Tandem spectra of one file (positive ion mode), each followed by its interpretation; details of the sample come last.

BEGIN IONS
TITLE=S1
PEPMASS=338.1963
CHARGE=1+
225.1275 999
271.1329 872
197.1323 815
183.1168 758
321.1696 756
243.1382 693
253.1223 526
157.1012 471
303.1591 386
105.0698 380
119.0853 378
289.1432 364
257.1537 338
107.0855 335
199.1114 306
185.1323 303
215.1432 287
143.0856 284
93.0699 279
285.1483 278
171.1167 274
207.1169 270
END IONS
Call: Likely formula C18H24O5 ([M+NH4]+, ion C18H28NO5+). Eluted at 481 s.
Peak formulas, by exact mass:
  321.1696 C18H25O5+ loss of NH3
  303.1591 C18H23O4+ loss of H2O + NH3
  289.1432 C17H21O4+ loss of CH7NO
  285.1483 C18H21O3+ loss of 2 H2O + NH3
  271.1329 C17H19O3+ loss of CH9NO2
  257.1537 C17H21O2+ loss of CH7NO3
  253.1223 C17H17O2+ loss of CH11NO3
  243.1382 C16H19O2+ loss of C2H9NO3
  225.1275 C16H17O+ loss of C2H11NO4
  215.1432 C15H19O+ loss of C3H9NO4
  207.1169 C16H15+ loss of C2H13NO5
  197.1323 C15H17+ loss of C3H11NO5
  185.1323 C14H17+ loss of C4H11NO5
  183.1168 C14H15+ loss of C4H13NO5
  171.1167 C13H15+ loss of C5H13NO5
  157.1012 C12H13+ loss of C6H15NO5
  143.0856 C11H11+ loss of C7H17NO5
  119.0853 C9H11+
  107.0855 C8H11+
  105.0698 C8H9+
  93.0699 C7H9+

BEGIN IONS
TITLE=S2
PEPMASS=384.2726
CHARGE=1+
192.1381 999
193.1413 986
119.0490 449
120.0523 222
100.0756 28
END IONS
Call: No annotation. Eluted at 469 s.

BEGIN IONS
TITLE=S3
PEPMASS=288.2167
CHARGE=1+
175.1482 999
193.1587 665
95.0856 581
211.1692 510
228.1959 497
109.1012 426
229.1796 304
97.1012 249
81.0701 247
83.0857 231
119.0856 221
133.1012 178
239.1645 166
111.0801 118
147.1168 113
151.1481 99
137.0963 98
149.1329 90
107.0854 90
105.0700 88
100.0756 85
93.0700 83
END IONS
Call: Composition C15H30NO4+; not identified further. Eluted at 469 s.
Peak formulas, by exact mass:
  239.1645 C14H23O3+ loss of CH7NO
  229.1796 C13H25O3+ loss of C2H5NO
  228.1959 C13H26NO2+ loss of C2H4O2
  211.1692 C13H23O2+ loss of C2H7NO2
  193.1587 C13H21O+ loss of C2H9NO3
  175.1482 C13H19+ loss of C2H11NO4
  151.1481 C11H19+ loss of C4H11NO4
  149.1329 C11H17+ loss of C4H13NO4
  147.1168 C11H15+ loss of C4H15NO4
  137.0963 C9H13O+ loss of C6H17NO3
  133.1012 C10H13+ loss of C5H17NO4
  119.0856 C9H11+ loss of C6H19NO4
  111.0801 C7H11O+ loss of C8H19NO3
  109.1012 C8H13+ loss of C7H17NO4
  107.0854 C8H11+ loss of C7H19NO4
  105.0700 C8H9+ loss of C7H21NO4
  97.1012 C7H13+ loss of C8H17NO4
  95.0856 C7H11+ loss of C8H19NO4
  93.0700 C7H9+ loss of C8H21NO4
  83.0857 C6H11+
  81.0701 C6H9+

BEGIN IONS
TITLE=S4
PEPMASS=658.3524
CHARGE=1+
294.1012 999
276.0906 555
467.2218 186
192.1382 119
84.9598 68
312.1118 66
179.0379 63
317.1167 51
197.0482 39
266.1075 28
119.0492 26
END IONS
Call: No annotation. Eluted at 471 s.

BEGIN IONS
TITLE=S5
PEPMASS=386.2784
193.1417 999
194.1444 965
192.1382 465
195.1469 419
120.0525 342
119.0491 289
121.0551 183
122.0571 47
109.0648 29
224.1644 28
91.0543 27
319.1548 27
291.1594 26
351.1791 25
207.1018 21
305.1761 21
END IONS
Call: Unknown. Eluted at 472 s.

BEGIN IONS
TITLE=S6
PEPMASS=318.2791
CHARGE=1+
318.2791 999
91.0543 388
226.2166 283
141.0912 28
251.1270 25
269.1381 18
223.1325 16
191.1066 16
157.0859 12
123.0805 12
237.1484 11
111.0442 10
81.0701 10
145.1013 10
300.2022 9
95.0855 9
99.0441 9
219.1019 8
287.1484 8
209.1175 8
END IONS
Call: Likely formula C21H36NO ([M]+, ion C21H36NO+). Eluted at 474 s.
Peak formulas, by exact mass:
  318.2791 C21H36NO+ (precursor)
  226.2166 C14H28NO+ loss of C7H8
  91.0543 C7H7+
Possible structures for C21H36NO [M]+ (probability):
  CC(=O)CCCCCCCCCC[N+](C)(C)Cc1ccccc1 (in silico) 0.18
  not listed 0.82

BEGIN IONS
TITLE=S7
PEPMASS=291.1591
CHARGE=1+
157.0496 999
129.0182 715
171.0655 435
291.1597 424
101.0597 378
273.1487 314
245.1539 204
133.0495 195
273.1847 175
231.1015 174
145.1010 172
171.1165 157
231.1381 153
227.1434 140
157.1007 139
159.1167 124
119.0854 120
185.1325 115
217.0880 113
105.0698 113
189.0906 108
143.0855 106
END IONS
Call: Composition C17H23O4+; not identified further. Eluted at 479 s.
Peak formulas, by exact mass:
  291.1597 C17H23O4+ (precursor)
  273.1487 C17H21O3+ loss of H2O
  245.1539 C16H21O2+ loss of CH2O2
  231.1381 C15H19O2+ loss of C2H4O2
  231.1015 C14H15O3+ loss of C3H8O
  227.1434 C16H19O+ loss of CH2O2 + H2O
  189.0906 C12H13O2+ loss of C5H10O2
  185.1325 C14H17+ loss of C3H6O4
  171.1165 C13H15+ loss of C4H8O4
  171.0655 C8H11O4+ loss of C9H12
  159.1167 C12H15+ loss of C5H8O4
  157.1007 C12H13+ loss of C5H10O4
  157.0496 C7H9O4+ loss of C10H14
  145.1010 C11H13+ loss of C6H10O4
  143.0855 C11H11+ loss of C6H12O4
  133.0495 C5H9O4+ loss of C12H14
  129.0182 C5H5O4+ loss of C12H18
  119.0854 C9H11+ loss of C8H12O4
  105.0698 C8H9+ loss of C9H14O4
  101.0597 C5H9O2+ loss of C12H14O2

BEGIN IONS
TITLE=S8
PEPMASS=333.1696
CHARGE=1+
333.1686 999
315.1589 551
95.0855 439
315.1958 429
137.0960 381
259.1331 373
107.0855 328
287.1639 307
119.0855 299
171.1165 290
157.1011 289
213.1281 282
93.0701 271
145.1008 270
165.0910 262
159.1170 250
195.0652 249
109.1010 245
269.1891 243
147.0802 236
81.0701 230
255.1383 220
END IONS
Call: Composition C19H25O5+; not identified further. Eluted at 474 s.
Peak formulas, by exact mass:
  333.1686 C19H25O5+ (precursor)
  315.1589 C19H23O4+ loss of H2O
  287.1639 C18H23O3+ loss of CH2O2
  259.1331 C16H19O3+ loss of C3H6O2
  255.1383 C17H19O2+ loss of C2H6O3
  213.1281 C15H17O+ loss of C4H8O4
  195.0652 C10H11O4+ loss of C9H14O
  171.1165 C13H15+ loss of C6H10O5
  165.0910 C10H13O2+ loss of C9H12O3
  159.1170 C12H15+ loss of C7H10O5
  157.1011 C12H13+ loss of C7H12O5
  147.0802 C10H11O+ loss of C9H14O4
  145.1008 C11H13+ loss of C8H12O5
  137.0960 C9H13O+ loss of C10H12O4
  119.0855 C9H11+
  109.1010 C8H13+
  107.0855 C8H11+
  95.0855 C7H11+
  93.0701 C7H9+
  81.0701 C6H9+

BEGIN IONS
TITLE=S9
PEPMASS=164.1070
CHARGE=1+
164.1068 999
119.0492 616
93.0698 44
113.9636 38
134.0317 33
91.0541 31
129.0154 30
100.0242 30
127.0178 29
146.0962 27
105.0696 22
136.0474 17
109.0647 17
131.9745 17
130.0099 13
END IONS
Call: Composition C10H14NO+; not identified further. Likely class: Benzene and substituted derivatives. Eluted at 471 s.
Peak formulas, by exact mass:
  164.1068 C10H14NO+ (precursor)
  146.0962 C10H12N+ loss of H2O
  119.0492 C8H7O+ loss of C2H7N
  93.0698 C7H9+ loss of C3H5NO
  91.0541 C7H7+ loss of C3H7NO

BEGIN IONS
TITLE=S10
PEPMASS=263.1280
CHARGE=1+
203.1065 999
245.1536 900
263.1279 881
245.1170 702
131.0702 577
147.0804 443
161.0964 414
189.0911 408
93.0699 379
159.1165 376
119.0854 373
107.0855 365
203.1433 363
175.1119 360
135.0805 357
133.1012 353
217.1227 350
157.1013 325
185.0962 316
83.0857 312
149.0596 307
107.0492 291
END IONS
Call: Composition C15H19O4+; not identified further. Eluted at 477 s.
Peak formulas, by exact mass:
  263.1279 C15H19O4+ (precursor)
  245.1170 C15H17O3+ loss of H2O
  217.1227 C14H17O2+ loss of CH2O2
  203.1065 C13H15O2+ loss of C2H4O2
  189.0911 C12H13O2+ loss of C3H6O2
  185.0962 C13H13O+ loss of C2H6O3
  175.1119 C12H15O+ loss of C3H4O3
  161.0964 C11H13O+ loss of C4H6O3
  159.1165 C12H15+ loss of C3H4O4
  157.1013 C12H13+ loss of C3H6O4
  149.0596 C9H9O2+ loss of C6H10O2
  147.0804 C10H11O+ loss of C5H8O3
  135.0805 C9H11O+ loss of C6H8O3
  133.1012 C10H13+ loss of C5H6O4
  131.0702 C6H11O3+ loss of C9H8O
  119.0854 C9H11+ loss of C6H8O4
  107.0855 C8H11+ loss of C7H8O4
  107.0492 C7H7O+ loss of C8H12O3
  93.0699 C7H9+ loss of C8H10O4
  83.0857 C6H11+ loss of C9H8O4

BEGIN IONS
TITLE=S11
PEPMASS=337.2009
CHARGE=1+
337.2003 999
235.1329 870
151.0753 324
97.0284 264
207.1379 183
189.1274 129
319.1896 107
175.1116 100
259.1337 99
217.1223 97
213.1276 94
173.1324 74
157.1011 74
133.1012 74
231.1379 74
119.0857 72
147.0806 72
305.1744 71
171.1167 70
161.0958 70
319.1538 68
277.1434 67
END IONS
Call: Composition C19H29O5+; not identified further. Eluted at 474 s.
Peak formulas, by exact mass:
  337.2003 C19H29O5+ (precursor)
  319.1896 C19H27O4+ loss of H2O
  305.1744 C18H25O4+ loss of CH4O
  277.1434 C16H21O4+ loss of C3H8O
  259.1337 C16H19O3+ loss of C3H10O2
  235.1329 C14H19O3+ loss of C5H10O2
  231.1379 C15H19O2+ loss of C4H10O3
  217.1223 C14H17O2+ loss of C5H12O3
  207.1379 C13H19O2+ loss of C6H10O3
  189.1274 C13H17O+ loss of C6H12O4
  175.1116 C12H15O+ loss of C7H14O4
  173.1324 C13H17+ loss of C6H12O5
  171.1167 C13H15+ loss of C6H14O5
  161.0958 C11H13O+ loss of C8H16O4
  157.1011 C12H13+ loss of C7H16O5
  151.0753 C9H11O2+ loss of C10H18O3
  147.0806 C10H11O+ loss of C9H18O4
  133.1012 C10H13+
  119.0857 C9H11+
  97.0284 C5H5O2+

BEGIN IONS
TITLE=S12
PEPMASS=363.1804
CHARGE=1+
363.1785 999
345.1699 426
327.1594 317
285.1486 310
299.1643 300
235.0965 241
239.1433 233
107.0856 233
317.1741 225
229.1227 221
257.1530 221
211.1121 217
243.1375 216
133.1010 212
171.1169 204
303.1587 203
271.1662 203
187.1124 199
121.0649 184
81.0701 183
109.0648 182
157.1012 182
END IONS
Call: Likely formula C20H26O6 ([M+H]+, ion C20H27O6+). Eluted at 477 s.
Peak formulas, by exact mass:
  363.1785 C20H27O6+ (precursor)
  345.1699 C20H25O5+ loss of H2O
  327.1594 C20H23O4+ loss of 2 H2O
  317.1741 C19H25O4+ loss of CH2O2
  303.1587 C18H23O4+ loss of C2H4O2
  299.1643 C19H23O3+ loss of CH2O2 + H2O
  285.1486 C18H21O3+ loss of C2H6O3
  257.1530 C17H21O2+ loss of C3H6O4
  243.1375 C16H19O2+ loss of C4H8O4
  239.1433 C17H19O+ loss of C3H8O5
  235.0965 C13H15O4+ loss of C7H12O2
  229.1227 C15H17O2+ loss of C5H10O4
  211.1121 C15H15O+ loss of C5H12O5
  187.1124 C13H15O+ loss of C7H12O5
  171.1169 C13H15+ loss of C7H12O6
  157.1012 C12H13+
  133.1010 C10H13+
  121.0649 C8H9O+
  109.0648 C7H9O+
  107.0856 C8H11+
  81.0701 C6H9+

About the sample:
Source given for the study: environmental samples
Instrument: Q Exactive
Preparation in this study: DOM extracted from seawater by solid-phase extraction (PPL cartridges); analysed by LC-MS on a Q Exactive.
Run details: method: Q Exactive LC-MS; material: coral reef seawater dissolved organic matter; setting: coral reef; extract: solid-phase extraction (PPL)
Project: DOM - Curacao Coral Reef
